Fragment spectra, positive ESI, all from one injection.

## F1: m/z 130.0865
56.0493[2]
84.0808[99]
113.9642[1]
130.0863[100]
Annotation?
Likely formula C6H11NO2 ([M+H]+, ion C6H12NO2+). Class: Carboxylic acids and derivatives.
Annotated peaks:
  130.0863 precursor
  84.0808 C5H10N+
Chance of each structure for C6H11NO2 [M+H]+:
  Pipecolic acid, O=C(O)C1CCCCN1, p=30%
  2-(aziridin-1-yl)butanoic acid, CCC(C(=O)O)N1CC1, p=4%
  none of these, p=66%

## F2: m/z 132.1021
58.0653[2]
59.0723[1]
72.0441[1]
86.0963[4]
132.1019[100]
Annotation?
Likely formula C6H13NO2 ([M+H]+, ion C6H14NO2+). Class: Carboxylic acids and derivatives.
Annotated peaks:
  132.1019 precursor
  86.0963 C5H12N+
  72.0441 C3H6NO+
  58.0653 C3H8N+
Chance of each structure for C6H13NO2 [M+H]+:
  Isoleucine, CCC(C)C(N)C(=O)O, p=30%
  2-[ethyl(methyl)amino]propanoic acid, CCN(C)C(C)C(=O)O, p=4%
  none of these, p=66%

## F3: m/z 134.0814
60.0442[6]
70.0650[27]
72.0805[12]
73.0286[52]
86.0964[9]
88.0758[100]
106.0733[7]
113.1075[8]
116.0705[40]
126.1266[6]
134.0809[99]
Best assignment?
Likely formula C5H11NO3 ([M+H]+, ion C5H12NO3+). Class: Carboxylic acids and derivatives.
Annotated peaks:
  134.0809 precursor
  116.0705 C5H10NO2+
  88.0758 C4H10NO+
  73.0286 C3H5O2+
  72.0805 C4H10N+
  70.0650 C4H8N+
  60.0442 C2H6NO+

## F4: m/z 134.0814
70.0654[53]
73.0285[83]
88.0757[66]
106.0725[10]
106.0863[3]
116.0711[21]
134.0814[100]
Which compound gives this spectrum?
Likely formula C5H11NO3 ([M+H]+, ion C5H12NO3+). Class: Carboxylic acids and derivatives.
Annotated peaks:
  134.0814 precursor
  116.0711 C5H10NO2+
  88.0757 C4H10NO+
  73.0285 C3H5O2+
  70.0654 C4H8N+

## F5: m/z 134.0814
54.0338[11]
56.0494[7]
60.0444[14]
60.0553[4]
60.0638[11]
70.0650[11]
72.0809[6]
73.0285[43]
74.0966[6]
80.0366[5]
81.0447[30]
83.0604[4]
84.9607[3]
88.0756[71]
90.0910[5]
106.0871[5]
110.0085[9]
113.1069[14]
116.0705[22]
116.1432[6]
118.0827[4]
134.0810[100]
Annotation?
Composition C5H12NO3+; not identified further.
Annotated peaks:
  134.0810 precursor
  116.0705 C5H10NO2+
  106.0871 C4H12NO2+
  90.0910 C4H12NO+
  88.0756 C4H10NO+
  73.0285 C3H5O2+
  72.0809 C4H10N+
  70.0650 C4H8N+
  60.0444 C2H6NO+
  56.0494 C3H6N+
  54.0338 C3H4N+
Chance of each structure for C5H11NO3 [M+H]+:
  CCC(O)C(N)C(=O)O, p=5%
  N-Lactoyl ethanolamine, CC(O)C(=O)NCCO, p=3%
  2-(ethylamino)-3-hydroxypropanoic acid, CCNC(CO)C(=O)O, p=3%
  none of these, p=89%

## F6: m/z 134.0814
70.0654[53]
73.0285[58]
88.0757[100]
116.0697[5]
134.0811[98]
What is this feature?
Likely formula C5H11NO3 ([M+H]+, ion C5H12NO3+). Class: Carboxylic acids and derivatives.
Annotated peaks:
  134.0811 precursor
  116.0697 C5H10NO2+
  88.0757 C4H10NO+
  73.0285 C3H5O2+
  70.0654 C4H8N+

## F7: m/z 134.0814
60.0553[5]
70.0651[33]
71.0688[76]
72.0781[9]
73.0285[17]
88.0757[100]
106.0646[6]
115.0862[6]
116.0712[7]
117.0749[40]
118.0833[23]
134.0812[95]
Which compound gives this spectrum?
Likely formula C5H11NO3 ([M+H]+, ion C5H12NO3+). Class: Carboxylic acids and derivatives.
Annotated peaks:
  134.0812 precursor
  116.0712 C5H10NO2+
  88.0757 C4H10NO+
  73.0285 C3H5O2+
  70.0651 C4H8N+
Chance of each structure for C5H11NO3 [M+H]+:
  N-Lactoyl ethanolamine, CC(O)C(=O)NCCO, p=33%
  2-[hydroxy(methyl)amino]butanoic acid, CCC(C(=O)O)N(C)O, p=7%
  NC(CCCO)C(=O)O, p=6%
  none of these, p=54%

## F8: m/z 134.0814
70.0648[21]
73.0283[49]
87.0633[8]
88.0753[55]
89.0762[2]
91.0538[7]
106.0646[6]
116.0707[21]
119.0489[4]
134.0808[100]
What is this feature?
Likely formula C5H11NO3 ([M+H]+, ion C5H12NO3+). Class: Carboxylic acids and derivatives.
Annotated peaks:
  134.0808 precursor
  116.0707 C5H10NO2+
  88.0753 C4H10NO+
  73.0283 C3H5O2+
  70.0648 C4H8N+

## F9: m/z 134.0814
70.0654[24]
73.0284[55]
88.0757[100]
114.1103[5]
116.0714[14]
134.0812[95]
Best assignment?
Likely formula C5H11NO3 ([M+H]+, ion C5H12NO3+). Class: Carboxylic acids and derivatives.
Annotated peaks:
  134.0812 precursor
  116.0714 C5H10NO2+
  88.0757 C4H10NO+
  73.0284 C3H5O2+
  70.0654 C4H8N+

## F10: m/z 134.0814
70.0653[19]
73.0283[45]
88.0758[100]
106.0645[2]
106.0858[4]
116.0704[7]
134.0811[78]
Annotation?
Likely formula C5H11NO3 ([M+H]+, ion C5H12NO3+). Class: Carboxylic acids and derivatives.
Annotated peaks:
  134.0811 precursor
  116.0704 C5H10NO2+
  106.0858 C4H12NO2+
  88.0758 C4H10NO+
  73.0283 C3H5O2+
  70.0653 C4H8N+

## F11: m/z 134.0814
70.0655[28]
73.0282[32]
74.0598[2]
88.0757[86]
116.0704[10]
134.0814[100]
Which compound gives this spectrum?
Likely formula C5H11NO3 ([M+H]+, ion C5H12NO3+). Class: Carboxylic acids and derivatives.
Annotated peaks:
  134.0814 precursor
  116.0704 C5H10NO2+
  88.0757 C4H10NO+
  73.0282 C3H5O2+
  70.0655 C4H8N+

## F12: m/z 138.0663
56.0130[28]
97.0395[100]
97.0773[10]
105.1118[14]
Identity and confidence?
Composition C6H8N3O+; not identified further.
Annotated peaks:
  97.0395 C4H5N2O+
  56.0130 C2H2NO+

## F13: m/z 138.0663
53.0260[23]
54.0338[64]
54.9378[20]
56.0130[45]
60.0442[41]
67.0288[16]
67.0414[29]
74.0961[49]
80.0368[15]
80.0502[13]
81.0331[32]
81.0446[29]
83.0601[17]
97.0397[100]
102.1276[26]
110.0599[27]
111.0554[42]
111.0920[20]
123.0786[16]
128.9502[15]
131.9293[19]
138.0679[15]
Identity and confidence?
Composition C6H8N3O+; not identified further.
Annotated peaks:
  111.0554 C5H7N2O+
  97.0397 C4H5N2O+
  83.0601 C4H7N2+
  81.0446 C4H5N2+
  81.0331 C5H5O+
  80.0502 C5H6N+
  80.0368 C4H4N2+•
  67.0288 C3H3N2+
  60.0442 C2H6NO+
  56.0130 C2H2NO+
  54.0338 C3H4N+

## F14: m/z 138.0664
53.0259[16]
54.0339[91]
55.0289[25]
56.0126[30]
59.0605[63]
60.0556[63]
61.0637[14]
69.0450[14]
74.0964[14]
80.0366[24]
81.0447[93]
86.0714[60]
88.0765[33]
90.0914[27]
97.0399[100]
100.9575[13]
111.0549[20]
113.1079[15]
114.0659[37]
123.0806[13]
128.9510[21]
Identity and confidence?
Composition C6H8N3O+; not identified further. Class: Diazines.
Annotated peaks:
  111.0549 C5H7N2O+
  97.0399 C4H5N2O+
  81.0447 C4H5N2+
  80.0366 C4H4N2+•
  69.0450 C3H5N2+
  56.0126 C2H2NO+
  55.0289 C2H3N2+
  54.0339 C3H4N+

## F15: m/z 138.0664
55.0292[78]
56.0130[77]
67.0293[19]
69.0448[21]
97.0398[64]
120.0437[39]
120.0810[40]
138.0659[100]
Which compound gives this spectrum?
Composition C6H8N3O+; not identified further.
Annotated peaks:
  138.0659 precursor
  97.0398 C4H5N2O+
  69.0448 C3H5N2+
  67.0293 C3H3N2+
  56.0130 C2H2NO+
  55.0292 C2H3N2+

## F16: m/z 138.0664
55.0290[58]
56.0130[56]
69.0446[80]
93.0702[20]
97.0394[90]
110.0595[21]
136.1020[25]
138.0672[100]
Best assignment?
Composition C6H8N3O+; not identified further.
Annotated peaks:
  138.0672 precursor
  97.0394 C4H5N2O+
  69.0446 C3H5N2+
  56.0130 C2H2NO+
  55.0290 C2H3N2+

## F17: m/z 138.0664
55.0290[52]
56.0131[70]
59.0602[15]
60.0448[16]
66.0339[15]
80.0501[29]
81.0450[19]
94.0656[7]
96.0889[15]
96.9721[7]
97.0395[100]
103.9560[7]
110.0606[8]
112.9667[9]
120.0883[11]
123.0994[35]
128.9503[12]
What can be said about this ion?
Composition C6H8N3O+; not identified further.
Annotated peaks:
  97.0395 C4H5N2O+
  81.0450 C4H5N2+
  80.0501 C5H6N+
  66.0339 C4H4N+
  60.0448 C2H6NO+
  56.0131 C2H2NO+
  55.0290 C2H3N2+

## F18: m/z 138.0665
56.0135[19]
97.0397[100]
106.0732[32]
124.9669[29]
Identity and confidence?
Composition C6H8N3O+; not identified further.
Annotated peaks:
  97.0397 C4H5N2O+
  56.0135 C2H2NO+

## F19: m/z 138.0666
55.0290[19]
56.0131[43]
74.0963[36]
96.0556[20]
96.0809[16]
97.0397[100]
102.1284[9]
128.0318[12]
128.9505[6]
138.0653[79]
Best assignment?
Composition C6H8N3O+; not identified further.
Annotated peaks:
  138.0653 precursor
  97.0397 C4H5N2O+
  96.0556 C4H6N3+
  56.0131 C2H2NO+
  55.0290 C2H3N2+

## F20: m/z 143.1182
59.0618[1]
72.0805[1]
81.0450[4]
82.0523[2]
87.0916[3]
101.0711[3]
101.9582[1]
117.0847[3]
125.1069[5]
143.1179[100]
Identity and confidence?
Composition C7H15N2O+; not identified further.
Annotated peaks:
  143.1179 precursor
  125.1069 C7H13N2+
  101.0711 C4H9N2O+
  87.0916 C4H11N2+
  81.0450 C4H5N2+
  72.0805 C4H10N+

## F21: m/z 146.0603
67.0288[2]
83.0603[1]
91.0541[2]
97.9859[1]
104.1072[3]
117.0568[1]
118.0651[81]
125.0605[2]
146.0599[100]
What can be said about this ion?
Composition C9H8NO+; not identified further.
Annotated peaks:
  146.0599 precursor
  118.0651 C8H8N+

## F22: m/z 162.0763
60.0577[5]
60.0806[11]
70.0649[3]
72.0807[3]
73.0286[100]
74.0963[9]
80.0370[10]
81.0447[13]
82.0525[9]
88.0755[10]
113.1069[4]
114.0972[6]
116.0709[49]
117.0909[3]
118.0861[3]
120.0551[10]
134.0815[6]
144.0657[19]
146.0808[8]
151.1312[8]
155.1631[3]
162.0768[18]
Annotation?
Composition C6H12NO4+; not identified further.
Annotated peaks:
  162.0768 precursor
  144.0657 C6H10NO3+
  134.0815 C5H12NO3+
  116.0709 C5H10NO2+
  88.0755 C4H10NO+
  74.0963 C4H12N+
  73.0286 C3H5O2+
  60.0806 C3H10N+

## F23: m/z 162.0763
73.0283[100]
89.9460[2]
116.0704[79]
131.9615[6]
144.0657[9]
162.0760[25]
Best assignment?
Composition C6H12NO4+; not identified further.
Annotated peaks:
  162.0760 precursor
  144.0657 C6H10NO3+
  116.0704 C5H10NO2+
  73.0283 C3H5O2+

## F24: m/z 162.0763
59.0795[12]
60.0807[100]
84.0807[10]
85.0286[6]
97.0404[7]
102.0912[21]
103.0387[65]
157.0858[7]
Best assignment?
Composition C6H12NO4+; not identified further.
Annotated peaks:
  103.0387 C4H7O3+
  85.0286 C4H5O2+
  84.0807 C5H10N+
  60.0807 C3H10N+

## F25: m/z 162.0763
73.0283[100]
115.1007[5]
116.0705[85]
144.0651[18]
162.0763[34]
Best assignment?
Composition C6H12NO4+; not identified further.
Annotated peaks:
  162.0763 precursor
  144.0651 C6H10NO3+
  116.0705 C5H10NO2+
  73.0283 C3H5O2+
